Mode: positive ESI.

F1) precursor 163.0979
124.087   100 C6H10N3+ (C2HN lost)
82.053   32
123.079   31 C6H9N3+•
81.045   27 C4H5N2+ (C4H6N2 lost)
163.098   20 precursor
122.072   12 C6H8N3+ (C2H3N lost)
54.034   7 C3H4N+ (C5H7N3 lost)
83.024   7
83.061   7 C4H7N2+ (C4H4N2 lost)
123.092   4 C7H11N2+ (CN2 lost)
Composition C8H11N4+; not identified further. tR 433 s.

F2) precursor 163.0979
124.087   100 C6H10N3+ (C2HN lost)
81.045   21 C4H5N2+ (C4H6N2 lost)
82.053   19
123.079   18 C6H9N3+•
163.098   17 precursor
122.072   10 C6H8N3+ (C2H3N lost)
54.034   7 C3H4N+ (C5H7N3 lost)
83.061   6 C4H7N2+ (C4H4N2 lost)
83.024   5
Composition C8H11N4+; not identified further. tR 448 s.

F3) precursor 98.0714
98.071   100 precursor
81.045   74 C4H5N2+ (NH3 lost)
57.045   30 C2H5N2+ (C2H3N lost)
56.050   27 C3H6N+ (CH2N2 lost)
82.065   21
54.034   20 C3H4N+ (CH4N2 lost)
72.045   13
58.066   7 C3H8N+ (CN2 lost)
58.029   6
71.061   5 C3H7N2+ (HCN lost)
70.066   4
82.048   3
Composition C4H8N3+; not identified further. tR 445 s.

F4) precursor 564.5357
264.269   100 C18H34N+
282.280   71 C18H36NO+
310.311   52 C20H40NO+
265.272   21
281.295   18
309.327   18
299.306   12
327.337   12
252.269   10 C17H34N+
283.283   9
311.314   7
82.065   5 C5H8N+
ceramide; Cer 18:1;O2/18:1; C36H69NO3; [M+H]+. Double-bond positions are not determined. tR 454 s.

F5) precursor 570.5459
552.537   100 C35H70NO3+ (H2O lost)
284.295   79 C18H38NO+
60.045   57 C2H6NO+
266.284   52 C18H36N+
553.541   44
95.086   38 C7H11+
81.070   33 C6H9+
534.527   25 C35H68NO2+ (2 H2O lost)
83.086   22 C6H11+
67.055   21 C5H7+
97.101   21 C7H13+
69.070   20 C5H9+
109.101   20 C8H13+
268.264   17 C17H34NO+
285.298   16
70.065   13 C4H8N+
254.284   11 C17H36N+
57.070   11 C4H9+
267.288   11
535.530   10
302.306   10 C18H40NO2+
326.306   9 C20H40NO2+
123.117   9 C9H15+
55.055   9 C4H7+
111.117   9 C8H15+
570.546   8 precursor
71.086   8 C5H11+
286.274   6 C17H36NO2+
298.311   5 C19H40NO+
135.117   5 C10H15+
85.101   5 C6H13+
282.279   5 C18H36NO+
554.544   5
121.102   5 C9H13+
308.295   4 C20H38NO+
251.237   4 C17H31O+
Ion C35H72NO4+, likely [M+H]+ of C35H71NO4; structure open. Class: Sphingolipids. tR 449 s.

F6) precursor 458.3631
458.363   100 precursor
95.086   31 C7H11+
81.070   24 C6H9+
442.368   24
109.101   20 C8H13+
145.102   17 C11H13+
83.086   16 C6H11+
69.070   16 C5H9+
131.086   16 C10H11+
107.086   13 C8H11+
159.117   13 C12H15+
121.102   13 C9H13+
57.070   13
133.102   13 C10H13+
147.117   11 C11H15+
93.070   11 C7H9+
185.133   11 C14H17+
123.117   11 C9H15+
135.117   10 C10H15+
97.101   10 C7H13+
71.086   9 C5H11+
119.086   9 C9H11+
149.133   8 C11H17+
157.101   8 C12H13+
67.055   7 C5H7+
105.070   7 C8H9+
111.117   7 C8H15+
339.305   7
161.133   7 C12H17+
369.351   6 C27H45+ (C2H3NO3 lost)
199.149   6 C15H19+
173.133   6 C13H17+
171.117   6 C13H15+
440.353   6
55.055   5 C4H7+
411.363   5
Level 3: related to the [M+H]+ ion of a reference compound, CC(C)CCCC(C)C1CCC2C3CC=C4CC(NC(CO)C(=O)O)CCC4(C)C3CCC12C, with -CH4 (-16.0313 Da). Formula C29H47NO3, [M+H]+. Treat the relationship as a lead only. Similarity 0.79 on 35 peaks. tR 447 s.

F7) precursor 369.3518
369.352   100 precursor
147.117   78 C11H15+
161.133   67 C12H17+
109.101   51 C8H13+
95.086   50 C7H11+
135.117   50 C10H15+
81.070   45 C6H9+
149.133   26 C11H17+
175.149   26 C13H19+ (C14H26 lost)
83.086   23 C6H11+
121.102   21 C9H13+
97.101   20 C7H13+
123.117   20 C9H15+
107.086   19 C8H11+
69.070   19 C5H9+
133.102   18 C10H13+
57.070   15 C4H9+
119.086   15 C9H11+
215.180   15 C16H23+ (C11H22 lost)
105.070   15 C8H9+
189.164   15 C14H21+ (C13H24 lost)
71.086   14 C5H11+
93.070   13 C7H9+
243.211   13 C18H27+ (C9H18 lost)
111.117   13 C8H15+
203.180   12 C15H23+ (C12H22 lost)
67.055   12 C5H7+
163.148   12 C12H19+
233.227   10 C17H29+ (C10H16 lost)
162.136   10
201.164   9 C15H21+ (C12H24 lost)
259.242   9 C19H31+ (C8H14 lost)
229.195   8 C17H25+ (C10H20 lost)
148.120   8
137.133   8 C10H17+
257.227   8 C19H29+ (C8H16 lost)
Composition C27H45+; not identified further. Class: Steroids and steroid derivatives. tR 447 s.

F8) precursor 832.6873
60.045   100 C2H6NO+
282.280   100 C18H36NO+
264.269   50 C18H34N+
652.625   40 C41H82NO4+ (C6H12O6 lost)
300.290   27 C18H38NO2+
283.283   21
653.628   20
265.253   16 C18H33O+
265.272   11
252.269   10 C17H34N+
86.060   9 C4H8NO+
59.050   8 C3H7O+
95.086   7 C7H11+
69.070   7 C5H9+
634.615   7 C41H80NO3+ (C6H14O7 lost)
57.070   7 C4H9+
270.279   7 C17H36NO+
81.070   7 C6H9+
83.086   7 C6H11+
670.635   7 C41H84NO5+ (C6H10O5 lost)
121.102   6 C9H13+
370.369   6 C23H48NO2+
97.101   6 C7H13+
93.070   6 C7H9+
71.086   5 C5H11+
56.050   5 C3H6N+
109.102   5 C8H13+
301.294   5
635.617   5
616.603   4
90.055   4 C3H8NO2+
67.055   4 C5H7+
Ion C47H94NO10+, likely [M+H]+ of C47H93NO10; structure open. tR 452 s.

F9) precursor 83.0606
83.061   100 precursor
56.050   40 C3H6N+ (HCN lost)
55.038   20
54.034   12 C3H4N+ (CH3N lost)
59.050   7
74.097   3
55.031   2
57.070   2
67.030   2 C3H3N2+ (CH4 lost)
73.065   2
Ion C4H7N2+, likely [M+H]+ of C4H6N2; structure open. tR 447 s.
Candidates for C4H6N2 [M+H]+, with the chance of each: 1-Methylimidazole, Cn1ccnc1 (0.36); 4-methylimidazole, Cc1cnc[nH]1 (0.07); other (0.57)

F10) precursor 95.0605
54.034   100 C3H4N+ (C2H3N lost)
53.998   84
95.061   21 precursor
67.029   6 C3H3N2+ (C2H4 lost)
56.050   4 C3H6N+ (C2HN lost)
Composition C5H7N2+; not identified further. tR 440 s.

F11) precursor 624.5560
264.269   100 C18H34N+
60.045   74 C2H6NO+
265.272   62
282.279   50 C18H36NO+
265.253   50 C18H33O+
81.070   29 C6H9+
95.086   29 C7H11+
606.545   24 C38H72NO4+ (H2O lost)
564.535   21 C36H70NO3+ (C2H4O2 lost)
83.086   20 C6H11+
69.070   19 C5H9+
67.055   18 C5H7+
97.101   17 C7H13+
314.288   15
266.286   15
109.102   14 C8H13+
57.070   13 C4H9+
310.311   13 C20H40NO+
607.549   13
55.055   12 C4H7+
300.290   12 C18H38NO2+
61.011   12
283.283   12
71.086   11 C5H11+
565.539   11
266.256   10
121.102   10 C9H13+
93.070   10 C7H9+
252.269   10 C17H34N+
102.055   9 C4H8NO2+
56.050   9 C3H6N+
123.117   9 C9H15+
135.117   9 C10H15+
79.054   8 C6H7+
85.101   8 C6H13+
236.238   8 C16H30N+
Ion C38H74NO5+, likely [M+H]+ of C38H73NO5; structure open. tR 443 s.

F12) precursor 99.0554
59.061   100
81.045   36 C4H5N2+ (H2O lost)
60.045   23 C2H6NO+ (C2HN lost)
99.055   19 precursor
72.069   18
58.053   16
57.045   16 C2H5N2+ (C2H2O lost)
82.065   15
72.045   13 C3H6NO+ (HCN lost)
54.034   9 C3H4N+ (CH3NO lost)
83.086   5
58.066   5
58.029   5 C2H4NO+ (C2H3N lost)
Composition C4H7N2O+; not identified further. tR 436 s.

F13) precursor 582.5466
60.045   100 C2H6NO+
282.280   50 C18H36NO+
264.269   39 C18H34N+
300.290   29 C18H38NO2+
564.535   26 C36H70NO3+ (H2O lost)
565.539   13
95.086   12 C7H11+
69.070   11 C5H9+
81.070   10 C6H9+
318.301   10 C18H40NO3+
265.253   10 C18H33O+
283.283   10
83.086   9 C6H11+
265.272   7
67.055   7 C5H7+
109.102   7 C8H13+
97.101   7 C7H13+
57.070   6 C4H9+
301.293   6
56.050   6 C3H6N+
252.269   6 C17H34N+
121.102   5 C9H13+
270.279   5 C17H36NO+
135.117   5 C10H15+
55.055   4 C4H7+
546.527   4 C36H68NO2+ (2 H2O lost)
93.070   4 C7H9+
71.086   4 C5H11+
Composition C36H72NO4+; not identified further. tR 431 s.

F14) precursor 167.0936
125.083   100 C5H9N4+ (C2H2O lost)
126.067   51 C5H8N3O+ (C2H3N lost)
124.087   36 C6H10N3+ (HNCO lost)
127.062   29 C4H7N4O+ (C3H4 lost)
167.093   25 precursor
125.090   20
59.061   14 C2H7N2+ (C5H4N2O lost)
125.072   14 C6H9N2O+ (CH2N2 lost)
98.048   13
150.067   12 C7H8N3O+ (NH3 lost)
109.076   9 C6H9N2+ (CH2N2O lost)
127.051   8
139.075   8
83.061   7 C4H7N2+ (C3H4N2O lost)
137.095   7
149.071   6
126.103   6
85.040   6 C3H5N2O+ (C4H6N2 lost)
150.103   5
125.973   5
84.045   4 C4H6NO+ (C3H5N3 lost)
97.076   4 C5H9N2+ (C2H2N2O lost)
127.087   4 C6H11N2O+ (CN2 lost)
136.087   4
110.071   4 C5H8N3+ (C2H3NO lost)
Composition C7H11N4O+; not identified further. tR 443 s.

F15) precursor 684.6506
60.045   100 C2H6NO+
282.279   81 C18H36NO+
264.269   46 C18H34N+
300.290   22 C18H38NO2+
666.640   17 C42H84NO4+ (H2O lost)
283.283   16
86.060   14 C4H8NO+
265.253   13 C18H33O+
252.269   10 C17H34N+
95.086   10 C7H11+
667.644   10
81.070   9 C6H9+
265.272   8
83.086   8 C6H11+
57.070   7 C4H9+
69.070   7 C5H9+
97.101   7 C7H13+
56.050   7 C3H6N+
67.055   6 C5H7+
93.070   6 C7H9+
270.279   6 C17H36NO+
121.102   5 C9H13+
71.086   5 C5H11+
301.293   5
109.101   5 C8H13+
90.055   5 C3H8NO2+
310.311   5 C20H40NO+
648.630   4 C42H82NO3+ (2 H2O lost)
135.117   4 C10H15+
Ion C42H86NO5+, likely [M+H]+ of C42H85NO5; structure open. Class: Sphingolipids. tR 450 s.

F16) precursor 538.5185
264.269   100 C18H34N+
282.279   41 C18H36NO+
265.272   20
283.283   16
252.269   10 C17H34N+
281.295   8
250.253   8 C17H32N+
299.306   6
82.065   5 C5H8N+
520.511   4 C34H66NO2+ (H2O lost)
Level 3: Cer 18:1;O2/16:0 | C34H67NO3 | [M+H]+. Double-bond positions are not determined. tR 447 s.

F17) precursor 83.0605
83.061   100 precursor
56.050   45 C3H6N+ (HCN lost)
55.038   21
54.034   9 C3H4N+ (CH3N lost)
59.050   7
67.030   4 C3H3N2+ (CH4 lost)
74.097   3
Ion C4H7N2+, likely [M+H]+ of C4H6N2; structure open. tR 436 s.
Candidates for C4H6N2 [M+H]+, with the chance of each: Fomepizole, Cc1cn[nH]c1 (0.43); 4-methylimidazole, Cc1cnc[nH]1 (0.07); other (0.50)

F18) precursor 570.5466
552.537   100 C35H70NO3+ (H2O lost)
284.295   79 C18H38NO+
60.045   59 C2H6NO+
266.285   54 C18H36N+
553.541   47
95.086   36 C7H11+
81.070   34 C6H9+
534.527   26 C35H68NO2+ (2 H2O lost)
83.086   25 C6H11+
69.070   24 C5H9+
97.101   22 C7H13+
67.055   20 C5H7+
109.101   19 C8H13+
268.264   17 C17H34NO+
264.269   17 C18H34N+
285.298   15
70.065   13 C4H8N+
57.070   12 C4H9+
254.284   12 C17H36N+
302.306   12 C18H40NO2+
535.530   11
55.055   11 C4H7+
282.279   10 C18H36NO+
267.288   10
123.117   10 C9H15+
570.546   10 precursor
71.086   10 C5H11+
326.306   10 C20H40NO2+
111.117   9 C8H15+
298.311   6 C19H40NO+
286.274   6 C17H36NO2+
135.117   6 C10H15+
85.101   5 C6H13+
554.514   5 C34H68NO4+ (CH4 lost)
121.102   5 C9H13+
233.227   5 C17H29+
Ion C35H72NO4+, likely [M+H]+ of C35H71NO4; structure open. Class: Sphingolipids. tR 438 s.

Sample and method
Source: Mus musculus
MS platform: Q-Exactive
Study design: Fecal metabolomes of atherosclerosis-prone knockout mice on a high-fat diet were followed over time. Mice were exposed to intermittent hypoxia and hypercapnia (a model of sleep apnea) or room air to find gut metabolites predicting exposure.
Material: feces
Data set: assorted dataset
Repository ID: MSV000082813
